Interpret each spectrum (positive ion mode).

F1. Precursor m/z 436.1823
221.0809 100 C12H13O4+
203.0702 46 C12H11O3+
107.0495 36 C7H7O+
161.0598 23 C10H9O2+
239.0914 21 C12H15O5+ (loss of C6H15NO6)
85.0290 20 C4H5O2+
175.0748 15 C11H11O2+
149.0598 12 C9H9O2+
145.0498 12 C6H9O4+
185.0603 7 C12H9O2+
127.0388 6 C6H7O3+
187.0756 5 C12H11O2+
173.0592 4 C11H9O2+
137.0595 4
123.0444 4
87.0446 3
65.0083 3
69.0341 3
177.0540 3
413.3579 3
97.0291 3
177.1880 3
339.6765 3
178.2282 3
198.2278 3
345.4243 2
Ion C18H30NO11+, likely [M+NH4]+ of C18H26O11; structure open. Observed at 144 s.
Structure candidates for C18H26O11 [M+NH4]+, most likely first: 16% OCC1OC(OC2C(O)C(CO)OC(c3ccc(O)cc3)C2O)C(O)C(O)C1O | 6% OCC1OC(OC2C(O)C(CO)OC(c3cccc(O)c3)C2O)C(O)C(O)C1O | 78% something else

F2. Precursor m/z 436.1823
221.0809 100 C12H13O4+
203.0701 56 C12H11O3+
107.0494 47 C7H7O+
239.0919 29 C12H15O5+ (loss of C6H15NO6)
85.0287 23 C4H5O2+
145.0496 22 C6H9O4+
175.0752 21 C11H11O2+
161.0596 20 C10H9O2+
149.0600 15 C9H9O2+
185.0600 13 C12H9O2+
187.0749 9 C12H11O2+
127.0393 8 C6H7O3+
97.0290 7 C5H5O2+
123.0445 6 C7H7O2+
147.0804 6 C10H11O+
177.0560 5
149.0249 4
87.0448 4 C4H7O2+
304.1533 4 C17H22NO4+ (loss of CH8O7)
395.1293 4
142.1749 4
163.8673 4
202.1997 4
100.9617 4
Ion C18H30NO11+, likely [M+NH4]+ of C18H26O11; structure open. Observed at 145 s.
Structure candidates for C18H26O11 [M+NH4]+, most likely first: 16% OCC1OC(OC2C(O)C(CO)OC(c3ccc(O)cc3)C2O)C(O)C(O)C1O | 6% OCC1OC(OC2C(O)C(CO)OC(c3cccc(O)c3)C2O)C(O)C(O)C1O | 78% something else

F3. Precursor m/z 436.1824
221.0810 100 C12H13O4+
203.0704 63 C12H11O3+
107.0495 43 C7H7O+
239.0917 37 C12H15O5+ (loss of C6H15NO6)
161.0597 30 C10H9O2+
85.0289 27 C4H5O2+
145.0497 19 C6H9O4+
149.0599 19 C9H9O2+
185.0601 15 C12H9O2+
175.0755 15 C11H11O2+
187.0752 8 C12H11O2+
127.0394 8 C6H7O3+
97.0288 7 C5H5O2+
177.0556 7 C10H9O3+
320.7649 6
211.9840 6
279.7458 5
74.0584 5
92.9937 4
55.0386 4
Ion C18H30NO11+, likely [M+NH4]+ of C18H26O11; structure open. Observed at 146 s.
Structure candidates for C18H26O11 [M+NH4]+, most likely first: 16% OCC1OC(OC2C(O)C(CO)OC(c3ccc(O)cc3)C2O)C(O)C(O)C1O | 6% OCC1OC(OC2C(O)C(CO)OC(c3cccc(O)c3)C2O)C(O)C(O)C1O | 78% something else

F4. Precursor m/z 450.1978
107.0495 100 C7H7O+
85.0290 31 C4H5O2+
129.0548 21 C6H9O3+
147.0654 13 C6H11O4+
71.0498 11 C4H7O+
91.0547 11 C7H7+
145.0496 7 C6H9O4+
164.0919 6 C6H14NO4+
97.0289 6 C5H5O2+
127.0390 4 C6H7O3+
163.0603 2
Ion C19H32NO11+, likely [M+NH4]+ of C19H28O11; structure open. Likely class: Organooxygen compounds. Observed at 147 s.

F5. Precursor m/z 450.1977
107.0495 100 C7H7O+
85.0290 33 C4H5O2+
129.0549 22 C6H9O3+
71.0498 13 C4H7O+
91.0547 10 C7H7+
147.0652 9 C6H11O4+
145.0496 7 C6H9O4+
97.0290 5 C5H5O2+
164.0920 5 C6H14NO4+
127.0386 4 C6H7O3+
207.1022 4 C12H15O3+
388.1388 3
163.0607 3
312.3663 2
211.0420 2
Ion C19H32NO11+, likely [M+NH4]+ of C19H28O11; structure open. Likely class: Organooxygen compounds. Observed at 148 s.

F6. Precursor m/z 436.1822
107.0495 100 C7H7O+
221.0808 99 C12H13O4+
239.0913 81 C12H15O5+ (loss of C6H15NO6)
161.0598 78 C10H9O2+
203.0702 62 C12H11O3+
85.0290 62 C4H5O2+
145.0495 25 C6H9O4+
127.0388 21 C6H7O3+
149.0600 13 C9H9O2+
137.0598 11 C8H9O2+
97.0290 9 C5H5O2+
175.0755 8 C11H11O2+
185.0593 7 C12H9O2+
191.0704 6 C11H11O3+
133.0649 6 C9H9O+
147.0803 5 C10H11O+
395.1315 4
69.0342 4 C4H5O+
115.0391 4
163.0595 4
82.8786 4
157.0654 3
123.0440 3
109.0291 3
91.0395 3
Ion C18H30NO11+, likely [M+NH4]+ of C18H26O11; structure open. Observed at 149 s.
Structure candidates for C18H26O11 [M+NH4]+, most likely first: 16% OCC1OC(OC2C(O)C(CO)OC(c3ccc(O)cc3)C2O)C(O)C(O)C1O | 6% OCC1OC(OC2C(O)C(CO)OC(c3cccc(O)c3)C2O)C(O)C(O)C1O | 78% something else

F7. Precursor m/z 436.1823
107.0495 100 C7H7O+
221.0808 88 C12H13O4+
239.0914 86 C12H15O5+ (loss of C6H15NO6)
161.0597 77 C10H9O2+
85.0290 64 C4H5O2+
203.0703 60 C12H11O3+
145.0496 28 C6H9O4+
127.0390 22 C6H7O3+
137.0599 15 C8H9O2+
97.0289 13 C5H5O2+
149.0596 12 C9H9O2+
185.0600 8 C12H9O2+
175.0753 8 C11H11O2+
133.0650 7 C9H9O+
191.0706 5 C11H11O3+
69.0343 5 C4H5O+
145.0646 4 C10H9O+
121.0285 4
91.0398 4
109.0291 3
173.0594 3
123.0442 3
147.0812 3
157.0648 3
177.0549 3
103.0395 3
383.1291 3
99.0442 2
Ion C18H30NO11+, likely [M+NH4]+ of C18H26O11; structure open. Observed at 150 s.
Structure candidates for C18H26O11 [M+NH4]+, most likely first: 16% OCC1OC(OC2C(O)C(CO)OC(c3ccc(O)cc3)C2O)C(O)C(O)C1O | 6% OCC1OC(OC2C(O)C(CO)OC(c3cccc(O)c3)C2O)C(O)C(O)C1O | 78% something else

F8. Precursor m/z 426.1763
229.0860 100 C14H13O3+ (loss of C6H15NO6)
105.0338 12 C7H5O+
91.0547 9 C7H7+
123.0444 7 C7H7O2+
85.0289 2
145.0500 2
Ion C20H28NO9+, likely [M+NH4]+ of C20H24O9; structure open. Observed at 150 s.

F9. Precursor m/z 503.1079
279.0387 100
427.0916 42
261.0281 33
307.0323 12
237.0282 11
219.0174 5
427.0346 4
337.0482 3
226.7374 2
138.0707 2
No annotation. Observed at 151 s.

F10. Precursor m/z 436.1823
221.0807 100 C12H13O4+
107.0495 99 C7H7O+
239.0913 89 C12H15O5+ (loss of C6H15NO6)
161.0596 86 C10H9O2+
203.0702 68 C12H11O3+
85.0290 53 C4H5O2+
145.0496 30 C6H9O4+
127.0391 19 C6H7O3+
137.0598 17 C8H9O2+
149.0596 16 C9H9O2+
175.0755 13 C11H11O2+
97.0289 13 C5H5O2+
145.0650 13 C10H9O+
177.0546 11 C10H9O3+
191.0709 9 C11H11O3+
185.0592 7 C12H9O2+
133.0647 6 C9H9O+
239.0664 5
147.0805 5 C10H11O+
173.0605 4 C11H9O2+
109.0292 3
91.0393 3
103.0395 3
409.0694 3
157.0646 3
117.0937 3
121.0643 3
196.1952 3
69.0341 2
Ion C18H30NO11+, likely [M+NH4]+ of C18H26O11; structure open. Observed at 151 s.
Structure candidates for C18H26O11 [M+NH4]+, most likely first: 16% OCC1OC(OC2C(O)C(CO)OC(c3ccc(O)cc3)C2O)C(O)C(O)C1O | 6% OCC1OC(OC2C(O)C(CO)OC(c3cccc(O)c3)C2O)C(O)C(O)C1O | 78% something else

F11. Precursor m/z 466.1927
251.0915 100 C13H15O5+
233.0806 76 C13H13O4+
137.0598 62 C8H9O2+
153.0545 61 C8H9O3+
85.0289 43 C4H5O2+
191.0699 41 C11H11O3+
269.1015 31 C13H17O6+ (loss of C6H15NO6)
145.0492 22 C6H9O4+
127.0394 15 C6H7O3+
205.0861 14 C12H13O3+
107.0497 11 C7H7O+
179.0700 10 C10H11O3+
110.8589 8
215.0701 7 C13H11O3+
262.0228 6
Ion C19H32NO12+, likely [M+NH4]+ of C19H28O12; structure open. Observed at 152 s.

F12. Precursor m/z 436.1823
107.0495 100 C7H7O+
221.0807 96 C12H13O4+
203.0704 58 C12H11O3+
161.0596 47 C10H9O2+
85.0289 34 C4H5O2+
145.0647 32 C10H9O+
177.0547 31 C10H9O3+
239.0912 29 C12H15O5+ (loss of C6H15NO6)
149.0594 20 C9H9O2+
145.0497 19 C6H9O4+
175.0752 15 C11H11O2+
127.0391 15 C6H7O3+
137.0595 13 C8H9O2+
191.0703 11 C11H11O3+
185.0598 8 C12H9O2+
91.0391 7 C3H7O3+
173.0606 6 C11H9O2+
395.1312 5
133.0649 5 C9H9O+
372.6739 5
247.1435 4
Ion C18H30NO11+, likely [M+NH4]+ of C18H26O11; structure open. Observed at 152 s.
Structure candidates for C18H26O11 [M+NH4]+, most likely first: 16% OCC1OC(OC2C(O)C(CO)OC(c3ccc(O)cc3)C2O)C(O)C(O)C1O | 6% OCC1OC(OC2C(O)C(CO)OC(c3cccc(O)c3)C2O)C(O)C(O)C1O | 78% something else

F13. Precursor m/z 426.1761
229.0858 100 C14H13O3+ (loss of C6H15NO6)
105.0338 13 C7H5O+
123.0442 9 C7H7O2+
91.0546 6 C7H7+
85.0290 3
Ion C20H28NO9+, likely [M+NH4]+ of C20H24O9; structure open. Observed at 153 s.

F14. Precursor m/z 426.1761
229.0858 100 C14H13O3+ (loss of C6H15NO6)
105.0338 12 C7H5O+
123.0441 9 C7H7O2+
91.0547 8 C7H7+
85.0290 3
Ion C20H28NO9+, likely [M+NH4]+ of C20H24O9; structure open. Observed at 153 s.

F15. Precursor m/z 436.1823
221.0807 100 C12H13O4+
107.0495 89 C7H7O+
203.0704 71 C12H11O3+
145.0650 35 C10H9O+
161.0596 30 C10H9O2+
177.0548 28 C10H9O3+
85.0291 24 C4H5O2+
175.0755 20 C11H11O2+
239.0920 17 C12H15O5+ (loss of C6H15NO6)
149.0599 17 C9H9O2+
145.0496 14 C6H9O4+
191.0700 14 C11H11O3+
173.0595 11 C11H9O2+
137.0601 8 C8H9O2+
185.0605 8 C12H9O2+
415.1703 7
82.8822 7
348.1440 7
204.1225 7 C9H18NO4+
336.7971 7
311.8951 6
260.0875 6
105.0707 5 C8H9+
52.9017 5
51.0041 5
Ion C18H30NO11+, likely [M+NH4]+ of C18H26O11; structure open. Observed at 153 s.
Structure candidates for C18H26O11 [M+NH4]+, most likely first: 16% OCC1OC(OC2C(O)C(CO)OC(c3ccc(O)cc3)C2O)C(O)C(O)C1O | 6% OCC1OC(OC2C(O)C(CO)OC(c3cccc(O)c3)C2O)C(O)C(O)C1O | 78% something else

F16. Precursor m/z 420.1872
187.0752 100 C12H11O2+
107.0495 79 C7H7O+
223.0965 37 C12H15O4+ (loss of C6H15NO6)
205.0863 25 C12H13O3+
159.0804 17 C11H11O+
85.0289 9 C4H5O2+
87.0445 4
145.0646 4
145.0498 3
223.1319 3
81.0341 3
Ion C18H30NO10+, likely [M+NH4]+ of C18H26O10; structure open. Observed at 164 s.

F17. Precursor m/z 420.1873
187.0754 100 C12H11O2+
107.0495 83 C7H7O+
223.0966 40 C12H15O4+ (loss of C6H15NO6)
205.0856 33 C12H13O3+
159.0810 14 C11H11O+
85.0289 7 C4H5O2+
87.0446 7 C4H7O2+
145.0643 6 C10H9O+
88.1124 4
312.0904 4
72.0243 4
71.0862 3
265.2685 3
170.1989 3
149.0601 3
101.1177 2
Ion C18H30NO10+, likely [M+NH4]+ of C18H26O10; structure open. Observed at 165 s.

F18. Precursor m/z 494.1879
153.0546 100 C8H9O3+
85.0289 18 C4H5O2+
145.0497 12 C6H9O4+
127.0392 7 C6H7O3+
109.0649 3
209.2481 3
369.6974 3
228.7925 2
190.7694 2
176.0417 2
Ion C20H32NO13+, likely [M+NH4]+ of C20H28O13; structure open. Observed at 168 s.

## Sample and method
Organism or sample type: Vanilla planifolia
Mass spectrometer: Orbitrap Fusion
Study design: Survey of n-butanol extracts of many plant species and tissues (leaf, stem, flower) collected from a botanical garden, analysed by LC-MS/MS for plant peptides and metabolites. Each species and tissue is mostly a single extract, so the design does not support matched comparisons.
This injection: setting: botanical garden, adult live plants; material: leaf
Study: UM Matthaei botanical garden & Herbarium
